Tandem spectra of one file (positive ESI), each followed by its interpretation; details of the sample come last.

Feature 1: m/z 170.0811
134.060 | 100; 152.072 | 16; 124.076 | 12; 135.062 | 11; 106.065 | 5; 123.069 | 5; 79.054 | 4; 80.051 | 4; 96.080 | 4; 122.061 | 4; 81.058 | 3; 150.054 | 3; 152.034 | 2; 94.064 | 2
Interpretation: Level 2: pyridoxine | C8H11NO3 | [M+H]+ | Cc1ncc(CO)c(CO)c1O. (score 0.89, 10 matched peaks). RT 21 s.

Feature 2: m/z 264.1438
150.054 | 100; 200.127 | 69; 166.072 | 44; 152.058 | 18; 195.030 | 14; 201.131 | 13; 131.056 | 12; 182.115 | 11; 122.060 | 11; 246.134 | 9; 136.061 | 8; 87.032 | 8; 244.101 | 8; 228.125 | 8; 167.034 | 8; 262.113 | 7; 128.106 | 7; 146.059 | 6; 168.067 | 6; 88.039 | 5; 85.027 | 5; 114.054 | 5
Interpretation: Fragments: 200.127 C10H18NO3+, 150.054 C8H8NO2+, 122.060 C7H8NO+. C11H22NO6+; most likely C11H21NO6 as [M+H]+. No structure assigned. Class: Carboxylic acids and derivatives. Estimated probability 0.90. RT 25 s.
Possible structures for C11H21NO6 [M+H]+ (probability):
- CC(C)CC(NCC(=O)C(O)C(O)CO)C(=O)O, p=12%
- CC(C)CC(NCC1(O)OCC(O)C1O)C(=O)O (in silico), p=11%
- none of these, p=77%

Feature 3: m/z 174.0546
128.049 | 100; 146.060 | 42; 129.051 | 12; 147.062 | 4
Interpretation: Composition C10H8NO2+; not identified further. Class: Indoles and derivatives. Estimated probability 1.00. RT 86 s.
Possible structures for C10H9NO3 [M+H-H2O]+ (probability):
- (2-oxo-2,3-dihydro-1H-indol-3-yl)acetic acid, O=C(O)CC1C(O)=Nc2ccccc21, p=30%
- none of these, p=70%

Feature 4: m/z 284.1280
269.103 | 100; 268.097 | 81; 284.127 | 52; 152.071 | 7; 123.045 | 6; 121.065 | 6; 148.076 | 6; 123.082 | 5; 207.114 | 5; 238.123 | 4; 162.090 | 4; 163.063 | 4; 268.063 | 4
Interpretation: Composition C17H18NO3+; not identified further. Estimated probability 0.97. RT 142 s.

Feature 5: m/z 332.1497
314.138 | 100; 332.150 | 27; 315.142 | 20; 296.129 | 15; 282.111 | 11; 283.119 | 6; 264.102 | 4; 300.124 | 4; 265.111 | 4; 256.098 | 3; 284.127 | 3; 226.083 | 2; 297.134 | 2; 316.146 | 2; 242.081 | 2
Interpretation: C18H22NO5+; most likely C18H21NO5 as [M+H]+. No structure assigned. Estimated probability 0.98. RT 153 s.
Possible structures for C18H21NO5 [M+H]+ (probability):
- Tazettine, COC1C=CC23c4cc5c(cc4COC2(O)CN(C)C3C1)OCO5, p=18%
- COC1=CC23CCCN2CC(O)c2cc4c(cc2C3C1O)OCO4, p=7%
- Pretazettine, COC1C=CC23c4cc5c(cc4C(O)OC2CN(C)C3C1)OCO5, p=5%
- COC1=CC23CCCN2CCc2cc4c(cc2C3(O)C1O)OCO4, p=5%
- none of these, p=65%

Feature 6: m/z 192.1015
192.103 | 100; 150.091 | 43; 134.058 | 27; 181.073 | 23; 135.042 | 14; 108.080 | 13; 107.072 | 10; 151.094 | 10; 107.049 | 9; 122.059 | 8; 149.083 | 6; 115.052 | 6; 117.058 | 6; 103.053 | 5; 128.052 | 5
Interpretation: Composition C11H14NO2+; not identified further. Estimated probability 1.00. RT 155 s.

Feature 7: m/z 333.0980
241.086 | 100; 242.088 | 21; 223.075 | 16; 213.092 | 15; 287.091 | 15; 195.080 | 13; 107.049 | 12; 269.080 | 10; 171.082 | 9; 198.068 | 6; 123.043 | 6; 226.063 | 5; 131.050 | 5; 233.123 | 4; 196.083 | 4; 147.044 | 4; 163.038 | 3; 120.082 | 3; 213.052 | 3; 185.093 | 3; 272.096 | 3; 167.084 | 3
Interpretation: C17H17O7+; most likely C17H16O7 as [M+H]+. No structure assigned. Estimated probability 0.98. RT 180 s.

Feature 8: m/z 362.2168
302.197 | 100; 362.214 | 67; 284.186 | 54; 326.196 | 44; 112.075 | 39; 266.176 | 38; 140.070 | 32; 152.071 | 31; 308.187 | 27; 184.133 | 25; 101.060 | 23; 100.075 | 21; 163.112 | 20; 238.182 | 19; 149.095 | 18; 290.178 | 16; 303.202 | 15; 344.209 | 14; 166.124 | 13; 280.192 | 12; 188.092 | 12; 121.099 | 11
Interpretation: Main product ions: 302.197 C15H28NO5+, 284.186 C15H26NO4+. C17H32NO7+; most likely C17H31NO7 as [M+H]+. No structure assigned. Estimated probability 0.98. RT 184 s.

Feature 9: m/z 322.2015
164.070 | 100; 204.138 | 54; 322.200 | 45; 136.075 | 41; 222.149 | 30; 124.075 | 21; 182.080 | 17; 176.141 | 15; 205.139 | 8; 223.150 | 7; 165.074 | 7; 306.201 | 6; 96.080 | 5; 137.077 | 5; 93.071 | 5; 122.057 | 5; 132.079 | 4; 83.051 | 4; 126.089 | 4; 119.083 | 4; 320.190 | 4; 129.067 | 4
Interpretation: Composition C18H28NO4+; not identified further. Estimated probability 0.99. RT 193 s.

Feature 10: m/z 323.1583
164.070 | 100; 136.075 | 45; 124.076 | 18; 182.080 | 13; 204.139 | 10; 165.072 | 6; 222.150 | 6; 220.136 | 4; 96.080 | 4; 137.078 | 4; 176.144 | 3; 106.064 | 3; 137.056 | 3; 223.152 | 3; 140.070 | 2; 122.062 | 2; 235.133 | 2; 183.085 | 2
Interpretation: Fragment formulas: 182.080 C9H12NO3+, 164.070 C9H10NO2+, 136.075 C8H10NO+, 124.076 C7H10NO+. Composition C16H23N2O5+; not identified further. Estimated probability 0.98. RT 194 s.

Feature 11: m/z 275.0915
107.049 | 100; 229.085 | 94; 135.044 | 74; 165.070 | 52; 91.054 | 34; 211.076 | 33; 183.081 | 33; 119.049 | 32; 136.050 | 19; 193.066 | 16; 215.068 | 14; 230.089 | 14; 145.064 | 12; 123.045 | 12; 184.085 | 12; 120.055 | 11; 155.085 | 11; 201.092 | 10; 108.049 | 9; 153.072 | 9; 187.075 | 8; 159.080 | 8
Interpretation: C15H15O5+; most likely C15H14O5 as [M+H]+. No structure assigned. Class: Stilbenes. Estimated probability 0.99. RT 199 s.
Possible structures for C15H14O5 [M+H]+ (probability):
- O=C(O)C(Cc1ccc(O)cc1)c1cc(O)cc(O)c1 (in silico), p=6%
- 3-(2,4-dihydroxyphenyl)-2-(4-hydroxyphenyl)propanoic acid, O=C(O)C(Cc1ccc(O)cc1O)c1ccc(O)cc1, p=3%
- O=C(O)C(Cc1cccc(O)c1)c1cc(O)cc(O)c1 (in silico), p=3%
- none of these, p=88%

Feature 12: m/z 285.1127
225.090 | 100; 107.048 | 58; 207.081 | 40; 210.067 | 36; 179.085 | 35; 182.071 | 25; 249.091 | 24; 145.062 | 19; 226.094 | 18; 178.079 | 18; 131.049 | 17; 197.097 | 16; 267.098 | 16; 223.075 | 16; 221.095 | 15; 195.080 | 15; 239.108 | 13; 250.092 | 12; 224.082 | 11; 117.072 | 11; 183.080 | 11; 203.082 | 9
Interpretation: Peaks explained: 249.091 C17H13O2+, 225.090 C15H13O2+, 207.081 C15H11O+, 179.085 C14H11+, 131.049 C9H7O+, 107.048 C7H7O+. C17H17O4+; most likely C17H16O4 as [M+H]+. No structure assigned. Estimated probability 0.74. RT 202 s.

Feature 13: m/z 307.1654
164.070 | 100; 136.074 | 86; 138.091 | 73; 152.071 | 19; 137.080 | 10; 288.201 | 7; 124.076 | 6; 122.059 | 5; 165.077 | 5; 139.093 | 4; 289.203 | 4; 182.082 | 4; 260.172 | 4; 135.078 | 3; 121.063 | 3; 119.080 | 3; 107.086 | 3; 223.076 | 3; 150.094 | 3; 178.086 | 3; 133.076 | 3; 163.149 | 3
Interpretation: Composition C16H23N2O4+; not identified further. Estimated probability 0.99. RT 203 s.

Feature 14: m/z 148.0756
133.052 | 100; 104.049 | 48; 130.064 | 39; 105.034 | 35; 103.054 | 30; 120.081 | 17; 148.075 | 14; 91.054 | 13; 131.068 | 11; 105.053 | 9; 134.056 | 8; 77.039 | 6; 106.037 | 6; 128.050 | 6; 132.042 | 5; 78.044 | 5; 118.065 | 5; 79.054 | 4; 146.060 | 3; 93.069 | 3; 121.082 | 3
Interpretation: Neutral formula C9H9NO ([M+H]+); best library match 3-methyl-2-oxindole, SMILES CC1C(=O)Nc2ccccc21. The spectrum does not separate it from Cc1c(O)[nH]c2ccccc12. Belongs to Organoheterocyclic compounds > Indoles and derivatives. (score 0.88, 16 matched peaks). RT 208 s.

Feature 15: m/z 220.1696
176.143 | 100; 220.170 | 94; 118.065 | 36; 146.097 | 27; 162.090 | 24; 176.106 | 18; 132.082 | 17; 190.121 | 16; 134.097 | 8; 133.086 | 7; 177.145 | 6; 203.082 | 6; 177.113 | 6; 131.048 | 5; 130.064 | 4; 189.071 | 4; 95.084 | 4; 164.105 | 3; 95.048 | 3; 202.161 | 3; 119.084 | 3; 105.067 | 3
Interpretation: Fragment formulas: 176.143 C12H18N+, 162.090 C10H12NO+, 146.097 C10H12N+, 118.065 C8H8N+. C14H22NO+; most likely C14H21NO as [M+H]+. No structure assigned. Estimated probability 0.97. RT 209 s.
Possible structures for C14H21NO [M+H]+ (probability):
- 4-(4-butylphenyl)morpholine, CCCCc1ccc(N2CCOCC2)cc1, p=14%
- 4-[4-(2-methylpropyl)phenyl]morpholine, CC(C)Cc1ccc(N2CCOCC2)cc1, p=5%
- 4-[3-(2-methylpropyl)phenyl]morpholine, CC(C)Cc1cccc(N2CCOCC2)c1, p=4%
- none of these, p=77%

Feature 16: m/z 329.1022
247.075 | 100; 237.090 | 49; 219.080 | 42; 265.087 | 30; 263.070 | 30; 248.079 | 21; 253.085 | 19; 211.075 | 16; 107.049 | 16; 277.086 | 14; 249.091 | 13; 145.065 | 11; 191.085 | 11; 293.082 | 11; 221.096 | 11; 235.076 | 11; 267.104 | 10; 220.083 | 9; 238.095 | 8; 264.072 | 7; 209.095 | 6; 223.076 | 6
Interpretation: Assigned ions: 247.075 C17H11O2+, 237.090 C16H13O2+, 219.080 C16H11O+. C18H17O6+; most likely C18H16O6 as [M+H]+. No structure assigned. Estimated probability 0.91. RT 211 s.

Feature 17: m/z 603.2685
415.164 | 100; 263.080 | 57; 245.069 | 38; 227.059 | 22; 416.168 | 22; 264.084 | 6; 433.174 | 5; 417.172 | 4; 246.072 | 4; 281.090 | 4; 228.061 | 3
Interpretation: No annotation. RT 215 s.

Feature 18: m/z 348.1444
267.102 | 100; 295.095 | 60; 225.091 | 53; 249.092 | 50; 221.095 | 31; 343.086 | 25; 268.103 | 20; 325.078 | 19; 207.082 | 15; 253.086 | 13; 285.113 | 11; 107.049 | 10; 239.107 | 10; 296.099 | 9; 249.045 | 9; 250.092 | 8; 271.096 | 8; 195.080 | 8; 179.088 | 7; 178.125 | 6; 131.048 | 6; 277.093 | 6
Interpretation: Fragment formulas: 295.095 C18H15O4+, 267.102 C17H15O3+, 249.092 C17H13O2+, 225.091 C15H13O2+. C18H22NO6+; most likely C18H18O6 as [M+NH4]+. No structure assigned. Estimated probability 0.97. RT 225 s.

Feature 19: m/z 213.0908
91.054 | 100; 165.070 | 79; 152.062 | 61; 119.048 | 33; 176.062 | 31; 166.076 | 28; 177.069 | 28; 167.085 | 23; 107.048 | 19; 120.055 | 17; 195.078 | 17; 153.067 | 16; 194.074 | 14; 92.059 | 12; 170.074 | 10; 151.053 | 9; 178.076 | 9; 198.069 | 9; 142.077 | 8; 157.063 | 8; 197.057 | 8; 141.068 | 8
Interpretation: Peaks explained: 165.070 C13H9+, 119.048 C8H7O+, 91.054 C7H7+. C14H13O2+; most likely C14H12O2 as [M+H]+. No structure assigned. Estimated probability 0.90. RT 235 s.
Possible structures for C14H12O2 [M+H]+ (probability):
- 3-[(E)-2-(4-hydroxyphenyl)ethenyl]phenol, Oc1ccc(C=Cc2cccc(O)c2)cc1, p=8%
- stilbene-4,4'-diol, Oc1ccc(C=Cc2ccc(O)cc2)cc1, p=7%
- none of these, p=85%

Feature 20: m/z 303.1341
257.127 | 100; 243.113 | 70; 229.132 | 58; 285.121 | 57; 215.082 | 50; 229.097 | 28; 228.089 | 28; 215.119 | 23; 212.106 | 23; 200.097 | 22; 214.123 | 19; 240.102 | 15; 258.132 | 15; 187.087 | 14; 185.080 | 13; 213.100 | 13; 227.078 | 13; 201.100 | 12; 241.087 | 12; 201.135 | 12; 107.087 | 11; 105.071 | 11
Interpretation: Peaks explained: 285.121 C16H17N2O3+, 257.127 C15H17N2O2+, 243.113 C14H15N2O2+, 229.132 C14H17N2O+, 229.097 C13H13N2O2+, 215.082 C12H11N2O2+. C16H19N2O4+; most likely C16H18N2O4 as [M+H]+. No structure assigned. Estimated probability 0.95. RT 236 s.
Possible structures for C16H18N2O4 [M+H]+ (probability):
- C=CC1=C(C)C(=O)NC1=CC1=C(C)C(CCC(=O)O)C(=O)N1, p=14%
- C=CC1=C(C)C(=CC2=C(C)C(CCC(=O)O)C(=O)N2)NC1=O, p=13%
- none of these, p=73%

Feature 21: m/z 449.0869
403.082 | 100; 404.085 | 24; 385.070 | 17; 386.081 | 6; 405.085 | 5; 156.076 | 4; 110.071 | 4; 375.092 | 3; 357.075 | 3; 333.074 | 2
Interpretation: C24H17O9+; most likely C24H16O9 as [M+H]+. No structure assigned. Estimated probability 0.97. RT 245 s.
Possible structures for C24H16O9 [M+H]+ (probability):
- CC(C(=O)O)c1c(O)cc2c(c1C(=O)O)C1(OC(=O)c3ccccc31)c1ccc(O)cc1O2, p=4%
- 11-O-Demethyl-6-deoxypradinone I, Cc1cc2c(c(O)c1C(=O)O)-c1c(cc3c(c1O)C(=O)c1cc(O)cc(O)c1C3=O)CC2O, p=4%
- CC(C(=O)O)c1ccc2c(c1C(=O)O)C(=O)OC21c2ccc(O)cc2Oc2cc(O)ccc21, p=4%
- none of these, p=88%

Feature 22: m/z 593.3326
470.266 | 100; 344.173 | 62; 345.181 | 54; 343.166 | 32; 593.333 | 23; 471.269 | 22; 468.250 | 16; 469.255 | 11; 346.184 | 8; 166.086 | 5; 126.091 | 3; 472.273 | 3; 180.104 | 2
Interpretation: Assigned ions: 469.255 C28H37O6+, 345.181 C19H25N2O4+, 343.166 C19H23N2O4+. C33H45N4O6+; most likely C33H44N4O6 as [M+H]+. No structure assigned. Class: Tetrapyrroles and derivatives. Estimated probability 0.99. RT 251 s.
Possible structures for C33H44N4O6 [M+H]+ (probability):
- Urobilinogen, CCC1=C(C)C(Cc2[nH]c(Cc3[nH]c(CC4NC(=O)C(C)=C4CC)c(C)c3CCC(=O)O)c(CCC(=O)O)c2C)NC1=O, p=49%
- CCC1=C(C)C(Cc2[nH]c(Cc3[nH]c(CC4NC(=O)C(CC)=C4C)c(C)c3CCC(=O)O)c(CCC(=O)O)c2C)NC1=O, p=3%
- CCC=C(C)C(Cc1[nH]c(C=C2N=C(CC3NC(=O)C(C)=C3CC)C(C)=C2CCC(=O)O)c(CCC(=O)O)c1C)NC=O, p=3%
- none of these, p=45%

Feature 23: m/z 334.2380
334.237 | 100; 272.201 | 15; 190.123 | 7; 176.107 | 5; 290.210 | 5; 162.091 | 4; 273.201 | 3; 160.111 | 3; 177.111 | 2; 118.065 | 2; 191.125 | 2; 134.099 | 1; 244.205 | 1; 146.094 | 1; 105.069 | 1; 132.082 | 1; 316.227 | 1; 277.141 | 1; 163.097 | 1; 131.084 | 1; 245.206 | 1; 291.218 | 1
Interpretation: Fragments: 272.201 C18H26NO+, 190.123 C12H16NO+. C20H32NO3+; most likely C20H31NO3 as [M+H]+. No structure assigned. Estimated probability 0.84. RT 258 s.

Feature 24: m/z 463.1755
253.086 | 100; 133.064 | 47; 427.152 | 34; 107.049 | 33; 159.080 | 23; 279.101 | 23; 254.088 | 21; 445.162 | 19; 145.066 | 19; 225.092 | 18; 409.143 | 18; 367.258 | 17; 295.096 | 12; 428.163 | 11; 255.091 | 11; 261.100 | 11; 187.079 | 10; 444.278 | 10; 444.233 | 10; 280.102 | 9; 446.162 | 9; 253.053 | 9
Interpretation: Composition C27H27O7+; not identified further. Estimated probability 0.95. RT 272 s.

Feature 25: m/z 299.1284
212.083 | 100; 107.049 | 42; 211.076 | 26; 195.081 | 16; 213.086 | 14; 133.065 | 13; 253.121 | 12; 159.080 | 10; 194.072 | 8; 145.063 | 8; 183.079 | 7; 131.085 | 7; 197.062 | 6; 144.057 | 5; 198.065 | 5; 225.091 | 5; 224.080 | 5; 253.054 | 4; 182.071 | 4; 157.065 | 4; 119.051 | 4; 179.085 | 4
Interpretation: Formula C18H18O4 ([M+H]+), rings plus double bonds: 10. No structure assigned. RT 279 s.

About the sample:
Organism or sample type: Ceratotherium simum simum
Instrument: maXis
Preparation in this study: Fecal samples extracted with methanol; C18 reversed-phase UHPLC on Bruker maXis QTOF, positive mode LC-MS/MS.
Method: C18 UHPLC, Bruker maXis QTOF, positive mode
Extract: methanol
Material: feces
Data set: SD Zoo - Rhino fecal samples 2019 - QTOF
Tags: rhino, transition, fecal metabolome
